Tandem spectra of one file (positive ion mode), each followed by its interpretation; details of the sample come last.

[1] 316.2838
281.2471 100 C18H33O2+ (loss of H2O + NH3)
299.2568 58 C18H35O3+ (loss of NH3)
316.2850 15 precursor
263.2347 12
245.2268 7 C18H29+ (loss of H9NO3)
253.2543 5
95.0859 3
141.1272 3
Call: Ion C18H38NO3+, likely [M+NH4]+ of C18H34O3; structure open. RT = 63 s.
Candidates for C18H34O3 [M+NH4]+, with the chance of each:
10-Oxooctadecanoic acid, CCCCCCCCC(=O)CCCCCCCCC(=O)O (0.19)
FA 18:1+1O, CCCCCCCCC1OC1CCCCCCCC(=O)O (0.13)
9-Oxooctadecanoic acid, CCCCCCCCCC(=O)CCCCCCCC(=O)O (0.10)
8-oxo-octadecanoic acid, CCCCCCCCCCC(=O)CCCCCCC(=O)O (0.03)
12-Oxooctadecanoic acid, CCCCCCC(=O)CCCCCCCCCCC(=O)O (0.03)
something else (0.52)

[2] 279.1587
149.0227 100 C8H5O3+
205.0854 12 C12H13O3+ (loss of C4H10O)
279.1587 10 precursor
121.0277 4 C7H5O2+
Call: Ion C16H23O4+, likely [M+H]+ of C16H22O4; structure open. RT = 66 s.
Candidates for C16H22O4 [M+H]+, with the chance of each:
Octyl hydrogen phthalate, CCCCCCCCOC(=O)c1ccccc1C(=O)O (0.30)
Dibutyl phthalate, CCCCOC(=O)c1ccccc1C(=O)OCCCC (0.17)
Diisobutyl phthalate, CC(C)COC(=O)c1ccccc1C(=O)OCC(C)C (0.06)
Butyl isobutyl phthalate, CCCCOC(=O)c1ccccc1C(=O)OCC(C)C (0.04)
something else (0.43)

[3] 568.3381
568.3389 100 precursor
184.0730 95 C5H15NO4P+
550.3293 29 C30H49NO6P+ (loss of H2O)
125.0002 7 C2H6O4P+
566.5291 5
86.0978 4
Call: Level 3: LPC 22:6 | C30H50NO7P | [M+H]+. RT = 74 s

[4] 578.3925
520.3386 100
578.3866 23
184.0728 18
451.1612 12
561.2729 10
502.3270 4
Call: No annotation. RT = 79 s

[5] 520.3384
520.3388 100 precursor
184.0733 33 C5H15NO4P+
502.3297 11 C26H49NO6P+ (loss of H2O)
104.1081 5
124.9997 1
337.2737 1
86.0970 1
518.6872 1
Call: Level 3: LPC 18:2 | C26H50NO7P | [M+H]+. May be an in-source fragment of scan 4. RT = 82 s

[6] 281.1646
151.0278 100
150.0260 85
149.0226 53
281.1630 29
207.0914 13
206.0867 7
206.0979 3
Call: No confident match or formula. RT = 86 s

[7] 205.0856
149.0227 100 C8H5O3+ (loss of C4H8)
205.0875 17 precursor
121.0290 10 C7H5O2+ (loss of C5H8O)
65.0420 8
159.1150 5
170.0892 5
Call: Ion formula C12H13O3+; adduct and structure open. RT = 88 s

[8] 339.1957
189.1265 100 C13H17O+
133.0645 32 C9H9O+
339.1955 14 precursor
307.2504 4
256.9597 3
Call: Ion formula C22H27O3+; adduct and structure open. RT = 94 s

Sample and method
Source: Mus musculus
Genotype: wild type
Material: tibialis anterior skeletal muscle
Method: positive mode
Project: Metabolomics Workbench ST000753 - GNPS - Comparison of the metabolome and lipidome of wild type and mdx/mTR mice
Tags: Metabolomics Workbench, ST000753, MS analysis
Repository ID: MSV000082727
